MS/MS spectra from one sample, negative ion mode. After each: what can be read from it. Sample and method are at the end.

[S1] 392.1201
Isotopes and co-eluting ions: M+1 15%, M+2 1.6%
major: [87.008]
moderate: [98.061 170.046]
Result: Ion C15H22NO11-, likely [M-H]- of C15H23NO11; structure open. RT = 5.5 min Collision energy 35.
Ranked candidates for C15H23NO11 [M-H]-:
0.18 CC(=O)NC1C(O)CC(O)(C(=O)O)OC1C(O)C(COC(C)=O)OC(C)=O
0.12 CC(=O)NC1C(O)CC(O)(C(=O)O)OC1C(OC(C)=O)C(O)COC(C)=O
0.03 CC(=O)NC(C(O)CC(=O)C(=O)O)C(O)C(OC(C)=O)C(O)COC(C)=O
0.67 other
Peaks:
87.008 = C3H3O3-
98.061 = C5H8NO-
170.046 = C7H8NO4-

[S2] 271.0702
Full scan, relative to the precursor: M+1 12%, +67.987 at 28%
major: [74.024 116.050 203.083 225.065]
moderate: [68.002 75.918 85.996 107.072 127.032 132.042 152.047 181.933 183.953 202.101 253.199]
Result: Composition C12H12N2NaO4-; not identified further. Another ion of the same compound would help confirm this. RT = 5.5 min Collision energy 35.
Peaks:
68.002 = C2N2O-•
74.024 = C2H4NO2-
116.050 = C8H6N-
132.042 = C6H7NNaO-
203.083 = C11H11N2O2- loss of CHNaO2
225.065 = C11H10N2NaO2- loss of CH2O2

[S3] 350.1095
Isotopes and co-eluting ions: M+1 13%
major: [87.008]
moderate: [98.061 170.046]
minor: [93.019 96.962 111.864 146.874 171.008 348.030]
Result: Ion C13H20NO10-, likely [M-H]- of C13H21NO10; structure open. Class: Organooxygen compounds. RT = 5.5 min Collision energy 35.
Ranked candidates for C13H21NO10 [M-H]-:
0.47 N-Acetyl-9-O-acetylneuraminic acid, CC(=O)NC1C(O)CC(O)(C(=O)O)OC1C(O)C(O)COC(C)=O
0.10 7-O-Acetyl-N-acetylneuraminic acid, CC(=O)NC1C(O)CC(O)(C(=O)O)OC1C(OC(C)=O)C(O)CO
0.05 CC(=O)NC(C(O)CC(=O)C(=O)O)C(O)C(O)C(O)COC(C)=O
0.04 CC(=O)NC1C(O)CC(O)(C(=O)O)OC1C(O)C(CO)OC(C)=O
0.03 CC(=O)NC1C(OC(C)=O)CC(O)(C(=O)O)OC1C(O)C(O)CO
0.31 other
Peaks:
87.008 = C3H3O3-
98.061 = C5H8NO-
170.046 = C7H8NO4-

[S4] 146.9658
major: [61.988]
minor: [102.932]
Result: No confident match or formula. RT = 5.6 min Collision energy 35.

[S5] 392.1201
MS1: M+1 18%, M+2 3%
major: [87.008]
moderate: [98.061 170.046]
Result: Ion C15H22NO11-, likely [M-H]- of C15H23NO11; structure open. RT = 5.7 min Collision energy 35.
Ranked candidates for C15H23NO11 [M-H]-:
0.18 CC(=O)NC1C(O)CC(O)(C(=O)O)OC1C(O)C(COC(C)=O)OC(C)=O
0.12 CC(=O)NC1C(O)CC(O)(C(=O)O)OC1C(OC(C)=O)C(O)COC(C)=O
0.03 CC(=O)NC(C(O)CC(=O)C(=O)O)C(O)C(OC(C)=O)C(O)COC(C)=O
0.67 other
Peaks:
87.008 = C3H3O3-
98.061 = C5H8NO-
170.046 = C7H8NO4-

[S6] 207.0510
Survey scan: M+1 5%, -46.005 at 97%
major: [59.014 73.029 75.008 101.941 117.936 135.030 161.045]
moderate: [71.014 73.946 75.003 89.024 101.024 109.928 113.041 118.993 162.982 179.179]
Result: Composition C7H11O7-; not identified further. RT = 5.5 min Collision energy 35.
Peaks:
59.014 = C2H3O2-
71.014 = C3H3O2-
73.029 = C3H5O2-
75.008 = C2H3O3-
89.024 = C3H5O3-
101.024 = C4H5O3-
135.030 = C4H7O5- loss of C3H4O2
161.045 = C6H9O5- loss of CH2O2

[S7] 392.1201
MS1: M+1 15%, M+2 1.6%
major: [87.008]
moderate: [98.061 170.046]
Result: Ion C15H22NO11-, likely [M-H]- of C15H23NO11; structure open. Class: Organooxygen compounds. RT = 5.8 min Collision energy 35.
Ranked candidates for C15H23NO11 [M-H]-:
0.18 CC(=O)NC1C(O)CC(O)(C(=O)O)OC1C(O)C(COC(C)=O)OC(C)=O
0.12 CC(=O)NC1C(O)CC(O)(C(=O)O)OC1C(OC(C)=O)C(O)COC(C)=O
0.03 CC(=O)NC(C(O)CC(=O)C(=O)O)C(O)C(OC(C)=O)C(O)COC(C)=O
0.67 other
Peaks:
87.008 = C3H3O3-
98.061 = C5H8NO-
170.046 = C7H8NO4-

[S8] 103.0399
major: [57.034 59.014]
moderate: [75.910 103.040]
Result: Composition C4H7O3-; not identified further. RT = 5.7 min Collision energy 35.
Peaks:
57.034 = C3H5O- loss of CH2O2
59.014 = C2H3O2- loss of C2H4O
103.040 = precursor

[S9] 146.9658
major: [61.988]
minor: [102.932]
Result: No annotation. RT = 5.7 min Collision energy 35.

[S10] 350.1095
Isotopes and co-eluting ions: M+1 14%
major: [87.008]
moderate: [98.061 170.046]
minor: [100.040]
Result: Ion C13H20NO10-, likely [M-H]- of C13H21NO10; structure open. Class: Organooxygen compounds. RT = 5.6 min Collision energy 35.
Ranked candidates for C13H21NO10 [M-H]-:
0.47 N-Acetyl-9-O-acetylneuraminic acid, CC(=O)NC1C(O)CC(O)(C(=O)O)OC1C(O)C(O)COC(C)=O
0.10 7-O-Acetyl-N-acetylneuraminic acid, CC(=O)NC1C(O)CC(O)(C(=O)O)OC1C(OC(C)=O)C(O)CO
0.05 CC(=O)NC(C(O)CC(=O)C(=O)O)C(O)C(O)C(O)COC(C)=O
0.04 CC(=O)NC1C(O)CC(O)(C(=O)O)OC1C(O)C(CO)OC(C)=O
0.03 CC(=O)NC1C(OC(C)=O)CC(O)(C(=O)O)OC1C(O)C(O)CO
0.31 other
Peaks:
87.008 = C3H3O3-
98.061 = C5H8NO-
100.040 = C4H6NO2-
170.046 = C7H8NO4-

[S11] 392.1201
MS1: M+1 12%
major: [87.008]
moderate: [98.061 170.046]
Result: Ion C15H22NO11-, likely [M-H]- of C15H23NO11; structure open. Class: Organooxygen compounds. RT = 5.5 min Collision energy 35.
Ranked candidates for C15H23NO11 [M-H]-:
0.18 CC(=O)NC1C(O)CC(O)(C(=O)O)OC1C(O)C(COC(C)=O)OC(C)=O
0.12 CC(=O)NC1C(O)CC(O)(C(=O)O)OC1C(OC(C)=O)C(O)COC(C)=O
0.03 CC(=O)NC(C(O)CC(=O)C(=O)O)C(O)C(OC(C)=O)C(O)COC(C)=O
0.67 other
Peaks:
87.008 = C3H3O3-
98.061 = C5H8NO-
170.046 = C7H8NO4-

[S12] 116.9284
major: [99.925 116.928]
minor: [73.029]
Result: Unassigned. RT = 5.7 min Collision energy 35.

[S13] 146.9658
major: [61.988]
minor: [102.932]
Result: No annotation. RT = 5.4 min Collision energy 35.

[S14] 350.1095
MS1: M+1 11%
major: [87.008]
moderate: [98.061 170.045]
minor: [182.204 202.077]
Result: Ion C13H20NO10-, likely [M-H]- of C13H21NO10; structure open. Class: Organooxygen compounds. RT = 5.8 min Collision energy 35.
Ranked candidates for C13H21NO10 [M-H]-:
0.47 N-Acetyl-9-O-acetylneuraminic acid, CC(=O)NC1C(O)CC(O)(C(=O)O)OC1C(O)C(O)COC(C)=O
0.10 7-O-Acetyl-N-acetylneuraminic acid, CC(=O)NC1C(O)CC(O)(C(=O)O)OC1C(OC(C)=O)C(O)CO
0.05 CC(=O)NC(C(O)CC(=O)C(=O)O)C(O)C(O)C(O)COC(C)=O
0.04 CC(=O)NC1C(O)CC(O)(C(=O)O)OC1C(O)C(CO)OC(C)=O
0.03 CC(=O)NC1C(OC(C)=O)CC(O)(C(=O)O)OC1C(O)C(O)CO
0.31 other
Peaks:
87.008 = C3H3O3-
98.061 = C5H8NO-
170.045 = C7H8NO4-

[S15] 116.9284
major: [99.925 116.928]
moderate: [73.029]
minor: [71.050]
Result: Not annotated. RT = 5.5 min Collision energy 35.

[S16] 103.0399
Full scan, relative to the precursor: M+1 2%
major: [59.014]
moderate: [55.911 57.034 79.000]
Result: Composition C4H7O3-; not identified further. RT = 5.5 min Collision energy 35.
Peaks:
57.034 = C3H5O- loss of CH2O2
59.014 = C2H3O2- loss of C2H4O

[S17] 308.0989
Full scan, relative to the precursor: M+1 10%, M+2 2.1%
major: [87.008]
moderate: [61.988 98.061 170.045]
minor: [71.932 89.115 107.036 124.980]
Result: Composition C11H18NO9-; not identified further. Class: Organooxygen compounds. RT = 5.5 min Collision energy 35.
Peaks:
87.008 = C3H3O3-
98.061 = C5H8NO-
170.045 = C7H8NO4-

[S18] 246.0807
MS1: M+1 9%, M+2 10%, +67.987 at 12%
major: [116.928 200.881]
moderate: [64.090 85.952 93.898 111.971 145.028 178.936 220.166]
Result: No annotation. RT = 5.7 min Collision energy 35.

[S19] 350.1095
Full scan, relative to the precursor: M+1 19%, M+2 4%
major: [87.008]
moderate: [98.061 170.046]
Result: Ion C13H20NO10-, likely [M-H]- of C13H21NO10; structure open. Class: Organooxygen compounds. RT = 5.7 min Collision energy 35.
Ranked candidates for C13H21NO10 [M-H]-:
0.47 N-Acetyl-9-O-acetylneuraminic acid, CC(=O)NC1C(O)CC(O)(C(=O)O)OC1C(O)C(O)COC(C)=O
0.10 7-O-Acetyl-N-acetylneuraminic acid, CC(=O)NC1C(O)CC(O)(C(=O)O)OC1C(OC(C)=O)C(O)CO
0.05 CC(=O)NC(C(O)CC(=O)C(=O)O)C(O)C(O)C(O)COC(C)=O
0.04 CC(=O)NC1C(O)CC(O)(C(=O)O)OC1C(O)C(CO)OC(C)=O
0.03 CC(=O)NC1C(OC(C)=O)CC(O)(C(=O)O)OC1C(O)C(O)CO
0.31 other
Peaks:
87.008 = C3H3O3-
98.061 = C5H8NO-
170.046 = C7H8NO4-

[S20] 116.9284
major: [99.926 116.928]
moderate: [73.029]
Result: Unknown. RT = 5.6 min Collision energy 35.

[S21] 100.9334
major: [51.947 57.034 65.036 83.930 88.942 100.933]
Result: Unassigned. RT = 5.6 min Collision energy 35.

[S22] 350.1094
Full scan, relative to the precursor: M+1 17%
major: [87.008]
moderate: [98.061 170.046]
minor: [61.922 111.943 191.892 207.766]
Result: Ion C13H20NO10-, likely [M-H]- of C13H21NO10; structure open. RT = 5.4 min Collision energy 35.
Ranked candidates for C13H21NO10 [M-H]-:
0.47 N-Acetyl-9-O-acetylneuraminic acid, CC(=O)NC1C(O)CC(O)(C(=O)O)OC1C(O)C(O)COC(C)=O
0.10 7-O-Acetyl-N-acetylneuraminic acid, CC(=O)NC1C(O)CC(O)(C(=O)O)OC1C(OC(C)=O)C(O)CO
0.05 CC(=O)NC(C(O)CC(=O)C(=O)O)C(O)C(O)C(O)COC(C)=O
0.04 CC(=O)NC1C(O)CC(O)(C(=O)O)OC1C(O)C(CO)OC(C)=O
0.03 CC(=O)NC1C(OC(C)=O)CC(O)(C(=O)O)OC1C(O)C(O)CO
0.31 other
Peaks:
87.008 = C3H3O3-
98.061 = C5H8NO-
170.046 = C7H8NO4-

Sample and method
Species: Homo sapiens
Instrument: Thermo Fusion Tribrid Orbitrap
Clinical group: ulcerative colitis
Material: colon biopsy
Treatment: after FMT-AID
Run details: factor: Post-FMT; sample source: Biopsy; chromatography: Reversed phase; ACQUITY UPLC CSH C18 (100 x 1 mm, 1.7 um)
Data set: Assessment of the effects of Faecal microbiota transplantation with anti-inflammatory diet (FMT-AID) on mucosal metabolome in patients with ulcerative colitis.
